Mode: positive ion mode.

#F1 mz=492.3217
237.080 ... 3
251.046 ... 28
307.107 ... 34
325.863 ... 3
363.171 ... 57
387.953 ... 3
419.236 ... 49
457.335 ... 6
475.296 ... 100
Ion C28H47NO4P+, likely [M+NH4]+ of C28H43O4P; structure open. Class: Organic phosphoric acids and derivatives. Retention 158 s.
Structure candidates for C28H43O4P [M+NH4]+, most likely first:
  bis(2,4-ditert-butylphenyl) hydrogen phosphate, CC(C)(C)c1ccc(OP(=O)(O)Oc2ccc(C(C)(C)C)cc2C(C)(C)C)c(C(C)(C)C)c1: 43%
  none of these: 57%
Peak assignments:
  251.046 = C12H12O4P+
  363.171 = C20H28O4P+ (C8H19N lost)
  419.236 = C24H36O4P+ (C4H11N lost)
  475.296 = C28H44O4P+ (NH3 lost)

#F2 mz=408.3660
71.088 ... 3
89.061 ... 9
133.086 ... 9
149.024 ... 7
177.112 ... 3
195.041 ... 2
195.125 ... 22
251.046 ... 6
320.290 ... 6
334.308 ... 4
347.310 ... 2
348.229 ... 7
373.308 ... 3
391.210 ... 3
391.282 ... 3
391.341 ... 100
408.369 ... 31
Ion C22H50NO5+, likely [M+NH4]+ of C22H46O5; structure open. Class: Organooxygen compounds. Retention 166 s.
Structure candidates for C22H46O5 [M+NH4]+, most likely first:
  2-[2-[2-(2-tetradecoxyethoxy)ethoxy]ethoxy]ethanol, CCCCCCCCCCCCCCOCCOCCOCCOCCO: 50%
  none of these: 50%
Peak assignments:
  391.341 = C22H47O5+ (NH3 lost)
  408.369 = C22H50NO5+ (precursor)

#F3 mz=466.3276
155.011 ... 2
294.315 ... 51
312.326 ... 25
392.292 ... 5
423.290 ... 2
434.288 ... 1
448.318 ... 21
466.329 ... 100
Ion C23H49NO6P+, likely [M+H]+ of C23H48NO6P; structure open. Class: Glycerophospholipids. Retention 174 s.
Peak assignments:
  294.315 = C20H40N+ (C3H9O6P lost)
  312.326 = C20H42NO+ (C3H7O5P lost)
  392.292 = C20H43NO4P+ (C3H6O2 lost)
  448.318 = C23H47NO5P+ (H2O lost)
  466.329 = C23H49NO6P+ (precursor)

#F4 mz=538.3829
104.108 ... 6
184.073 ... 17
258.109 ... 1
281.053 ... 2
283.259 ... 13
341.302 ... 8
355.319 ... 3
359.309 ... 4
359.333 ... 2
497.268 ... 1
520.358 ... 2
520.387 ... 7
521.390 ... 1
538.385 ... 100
Lipid: LPC 19:0 (C27H56NO7P, [M+H]+). Retention 174 s.
Peak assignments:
  104.108 = C5H14NO+
  184.073 = C5H15NO4P+
  258.109 = C8H21NO6P+
  355.319 = C22H43O3+ (C5H14NO4P lost)
  359.333 = C25H43O+ (C2H14NO6P lost)
  538.385 = C27H57NO7P+ (precursor)

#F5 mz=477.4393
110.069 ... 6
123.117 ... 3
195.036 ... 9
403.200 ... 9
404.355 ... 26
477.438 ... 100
No confident match or formula. Retention 176 s.

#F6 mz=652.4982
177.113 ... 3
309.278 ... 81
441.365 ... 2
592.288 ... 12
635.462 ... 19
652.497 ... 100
Ion C34H70NO10+, likely [M+NH4]+ of C34H66O10; structure open. Retention 177 s.
Structure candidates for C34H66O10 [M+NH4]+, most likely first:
  CCCCCCCCC=CCCCCCCCC(=O)OCCOCCOCCOCCOCCOCCOCCOCCO: 46%
  none of these: 54%
Peak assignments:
  309.278 = C20H37O2+
  652.497 = C34H70NO10+ (precursor)

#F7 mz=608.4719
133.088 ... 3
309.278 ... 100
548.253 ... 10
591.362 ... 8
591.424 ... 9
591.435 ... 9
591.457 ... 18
Ion C32H66NO9+, likely [M+NH4]+ of C32H62O9; structure open. Class: Fatty Acyls. Retention 185 s.
Structure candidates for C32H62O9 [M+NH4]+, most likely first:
  CCCCCCCCC=CCCCCCCCC(=O)OCCOCCOCCOCCOCCOCCOCCO (in silico): 16%
  none of these: 84%
Peak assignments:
  309.278 = C20H37O2+

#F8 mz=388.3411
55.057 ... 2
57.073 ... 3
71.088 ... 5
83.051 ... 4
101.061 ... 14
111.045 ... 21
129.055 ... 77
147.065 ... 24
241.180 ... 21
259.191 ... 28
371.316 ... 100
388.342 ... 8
Composition C22H46NO4+; not identified further. Class: Fatty Acyls. Retention 210 s.
Peak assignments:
  111.045 = C6H7O2+
  129.055 = C6H9O3+
  147.065 = C6H11O4+
  259.191 = C14H27O4+ (C8H19N lost)
  371.316 = C22H43O4+ (NH3 lost)
  388.342 = C22H46NO4+ (precursor)

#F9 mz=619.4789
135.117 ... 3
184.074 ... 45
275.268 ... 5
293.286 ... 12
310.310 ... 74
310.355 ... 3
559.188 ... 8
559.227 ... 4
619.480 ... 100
[M+H]+ of SM 28:1;O2, C33H67N2O6P (rule-based lipid annotation). Retention 219 s.
Peak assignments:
  184.074 = C5H15NO4P+
  275.268 = C15H35N2O2+
  293.286 = C20H37O+
  310.310 = C20H40NO+
  619.480 = C33H68N2O6P+ (precursor)

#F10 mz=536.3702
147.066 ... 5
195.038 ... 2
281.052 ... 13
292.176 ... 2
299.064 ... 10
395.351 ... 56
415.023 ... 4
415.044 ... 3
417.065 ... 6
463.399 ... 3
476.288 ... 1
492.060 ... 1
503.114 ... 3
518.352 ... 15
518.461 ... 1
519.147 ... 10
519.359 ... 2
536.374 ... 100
LPE 22:1, C27H54NO7P, [M+H]+; lysophosphatidylethanolamine by its class-specific fragments. Retention 221 s.
Peak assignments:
  147.066 = C6H11O4+
  395.351 = C25H47O3+ (C2H8NO4P lost)
  536.374 = C27H55NO7P+ (precursor)

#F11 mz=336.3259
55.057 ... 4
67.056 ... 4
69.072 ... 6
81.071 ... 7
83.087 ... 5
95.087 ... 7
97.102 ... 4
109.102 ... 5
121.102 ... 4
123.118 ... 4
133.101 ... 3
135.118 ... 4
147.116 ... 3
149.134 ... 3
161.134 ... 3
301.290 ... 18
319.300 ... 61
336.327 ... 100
Composition C22H42NO+; not identified further. Retention 233 s.
Peak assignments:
  97.102 = C7H13+
  109.102 = C8H13+
  121.102 = C9H13+
  123.118 = C9H15+
  133.101 = C10H13+
  135.118 = C10H15+
  147.116 = C11H15+ (C11H27NO lost)
  149.134 = C11H17+ (C11H25NO lost)
  301.290 = C22H37+ (H2O + NH3 lost)
  319.300 = C22H39O+ (NH3 lost)
  336.327 = C22H42NO+ (precursor)

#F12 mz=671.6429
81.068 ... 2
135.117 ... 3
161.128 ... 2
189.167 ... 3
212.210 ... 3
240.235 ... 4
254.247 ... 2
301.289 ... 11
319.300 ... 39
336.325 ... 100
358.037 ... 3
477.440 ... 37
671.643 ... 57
Composition C44H83N2O2+; not identified further. Retention 234 s.
Peak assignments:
  301.289 = C22H37+
  319.300 = C22H39O+
  336.325 = C22H42NO+
  477.440 = C30H57N2O2+ (C14H26 lost)
  671.643 = C44H83N2O2+ (precursor)

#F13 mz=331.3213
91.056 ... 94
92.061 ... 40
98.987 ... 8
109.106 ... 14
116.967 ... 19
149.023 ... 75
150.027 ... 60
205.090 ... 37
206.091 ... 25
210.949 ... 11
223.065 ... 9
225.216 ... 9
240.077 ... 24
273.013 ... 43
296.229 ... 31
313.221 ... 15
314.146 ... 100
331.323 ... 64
No annotation. Retention 237 s.

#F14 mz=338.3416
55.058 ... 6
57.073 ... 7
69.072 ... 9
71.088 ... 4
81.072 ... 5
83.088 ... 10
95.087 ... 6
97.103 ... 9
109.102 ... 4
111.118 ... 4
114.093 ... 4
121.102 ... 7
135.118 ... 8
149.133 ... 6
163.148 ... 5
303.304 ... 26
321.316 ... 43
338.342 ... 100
Composition C22H44NO+; not identified further. Class: Fatty Acyls. Retention 271 s.
Peak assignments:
  109.102 = C8H13+
  111.118 = C8H15+
  121.102 = C9H13+
  135.118 = C10H15+
  149.133 = C11H17+ (C11H27NO lost)
  163.148 = C12H19+ (C10H25NO lost)
  303.304 = C22H39+ (H2O + NH3 lost)
  321.316 = C22H41O+ (NH3 lost)
  338.342 = C22H44NO+ (precursor)

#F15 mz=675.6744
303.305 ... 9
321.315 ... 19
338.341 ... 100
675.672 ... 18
Composition C44H87N2O2+; not identified further. Class: Fatty Acyls. Retention 273 s.
Peak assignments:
  303.305 = C22H39+
  321.315 = C22H41O+
  338.341 = C22H44NO+
  675.672 = C44H87N2O2+ (precursor)

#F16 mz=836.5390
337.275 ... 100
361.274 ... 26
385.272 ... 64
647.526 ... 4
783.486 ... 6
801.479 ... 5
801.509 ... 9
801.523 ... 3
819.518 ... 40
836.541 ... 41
Ion C46H79NO10P+, likely [M+NH4]+ of C46H75O10P; structure open. Class: Glycerophospholipids. Retention 291 s.
Peak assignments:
  337.275 = C21H37O3+
  361.274 = C23H37O3+
  647.526 = C40H71O6+ (C6H8NO4P lost)
  801.509 = C46H74O9P+ (H2O + NH3 lost)
  819.518 = C46H76O10P+ (NH3 lost)
  836.541 = C46H79NO10P+ (precursor)

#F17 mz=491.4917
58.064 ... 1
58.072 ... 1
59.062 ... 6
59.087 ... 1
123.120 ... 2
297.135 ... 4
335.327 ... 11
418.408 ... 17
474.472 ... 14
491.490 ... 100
Unassigned. Retention 302 s.

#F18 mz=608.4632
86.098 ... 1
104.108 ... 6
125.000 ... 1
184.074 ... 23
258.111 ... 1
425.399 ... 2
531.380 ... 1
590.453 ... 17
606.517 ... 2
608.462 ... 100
LPC 24:0, C32H66NO7P, [M+H]+; lysophosphatidylcholine by its class-specific fragments. Retention 305 s.
Peak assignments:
  125.000 = C2H6O4P+
  184.074 = C5H15NO4P+
  425.399 = C27H53O3+ (C5H14NO4P lost)
  590.453 = C32H65NO6P+ (H2O lost)
  608.462 = C32H67NO7P+ (precursor)

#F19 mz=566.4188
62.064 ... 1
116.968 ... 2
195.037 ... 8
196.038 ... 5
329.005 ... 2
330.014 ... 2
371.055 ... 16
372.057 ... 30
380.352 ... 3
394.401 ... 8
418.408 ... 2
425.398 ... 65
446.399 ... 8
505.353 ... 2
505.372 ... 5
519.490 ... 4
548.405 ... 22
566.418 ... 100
lysophosphatidylethanolamine; LPE 24:0; C29H60NO7P; [M+H]+. Retention 317 s.
Peak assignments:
  196.038 = C5H11NO5P+
  425.398 = C27H53O3+ (C2H8NO4P lost)
  548.405 = C29H59NO6P+ (H2O lost)
  566.418 = C29H61NO7P+ (precursor)

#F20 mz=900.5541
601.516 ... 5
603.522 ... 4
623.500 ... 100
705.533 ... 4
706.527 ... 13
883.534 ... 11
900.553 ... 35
[M+NH4]+ of PI 38:6, C47H79O13P (rule-based lipid annotation). Retention 321 s.
Peak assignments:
  706.527 = C41H72NO8+ (C6H11O5P lost)
  883.534 = C47H80O13P+ (NH3 lost)
  900.553 = C47H83NO13P+ (precursor)

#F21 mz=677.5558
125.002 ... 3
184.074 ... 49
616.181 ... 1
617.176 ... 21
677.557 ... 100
Lipid: SM 32:0;O2 (C37H77N2O6P, [M+H]+). Retention 328 s.
Peak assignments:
  184.074 = C5H15NO4P+
  677.557 = C37H78N2O6P+ (precursor)

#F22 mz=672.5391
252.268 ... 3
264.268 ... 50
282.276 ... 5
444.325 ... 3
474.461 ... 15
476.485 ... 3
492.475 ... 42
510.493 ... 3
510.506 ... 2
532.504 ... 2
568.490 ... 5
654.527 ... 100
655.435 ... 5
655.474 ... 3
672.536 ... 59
hexosylceramide; HexCer 18:1;O2/14:0; C38H73NO8; [M+H]+. Retention 333 s.
Peak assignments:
  264.268 = C18H34N+
  492.475 = C32H62NO2+ (C6H12O6 lost)
  654.527 = C38H72NO7+ (H2O lost)
  672.536 = C38H74NO8+ (precursor)

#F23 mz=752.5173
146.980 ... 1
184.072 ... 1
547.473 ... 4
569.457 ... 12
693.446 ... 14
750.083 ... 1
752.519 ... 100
Ion C40H76NNaO8P+, likely [M+Na]+ of C40H76NO8P; structure open. Class: Glycerophospholipids. Retention 338 s.
Peak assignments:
  693.446 = C37H67NaO8P+ (C3H9N lost)
  752.519 = C40H76NNaO8P+ (precursor)

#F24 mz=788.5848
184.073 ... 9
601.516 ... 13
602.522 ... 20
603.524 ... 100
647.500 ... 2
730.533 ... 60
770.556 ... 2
Unknown. Retention 338 s.

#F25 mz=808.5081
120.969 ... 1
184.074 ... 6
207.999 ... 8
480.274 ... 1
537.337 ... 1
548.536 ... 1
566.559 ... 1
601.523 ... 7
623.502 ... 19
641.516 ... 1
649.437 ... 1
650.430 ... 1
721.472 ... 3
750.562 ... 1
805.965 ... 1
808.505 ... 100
Level 3: PS 38:6 | C44H74NO10P | [M+H]+. Only the total of carbons and double bonds is known. Retention 339 s.
Peak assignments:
  120.969 = C2H2O4P+
  537.337 = C30H50O6P+
  808.505 = C44H75NO10P+ (precursor)

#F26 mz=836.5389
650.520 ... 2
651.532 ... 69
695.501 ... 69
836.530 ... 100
Lipid: PS 40:6 (C46H78NO10P, [M+H]+). Only the total of carbons and double bonds is known. Retention 341 s.
Peak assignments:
  695.501 = C40H72O7P+ (C6H7NO3 lost)

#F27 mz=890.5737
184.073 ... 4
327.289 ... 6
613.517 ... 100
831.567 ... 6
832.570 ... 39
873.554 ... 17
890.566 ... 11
Composition C46H85NO13P+; not identified further. Class: Glycerophospholipids. Retention 344 s.
Peak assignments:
  327.289 = C20H39O3+
  613.517 = C40H69O4+
  832.570 = C44H83NO11P+ (C2H2O2 lost)
  873.554 = C46H82O13P+ (NH3 lost)
  890.566 = C46H85NO13P+ (precursor)

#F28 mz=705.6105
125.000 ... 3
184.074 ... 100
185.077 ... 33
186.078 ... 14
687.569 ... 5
No annotation. Retention 353 s.

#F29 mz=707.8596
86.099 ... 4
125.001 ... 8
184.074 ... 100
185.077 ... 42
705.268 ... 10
No confident match or formula. Retention 353 s.

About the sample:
Organism: Mus musculus
This injection: genotype: db/db diabetic; material: Sciatic Nerve; health: diabetic; method: positive ion mode
Project: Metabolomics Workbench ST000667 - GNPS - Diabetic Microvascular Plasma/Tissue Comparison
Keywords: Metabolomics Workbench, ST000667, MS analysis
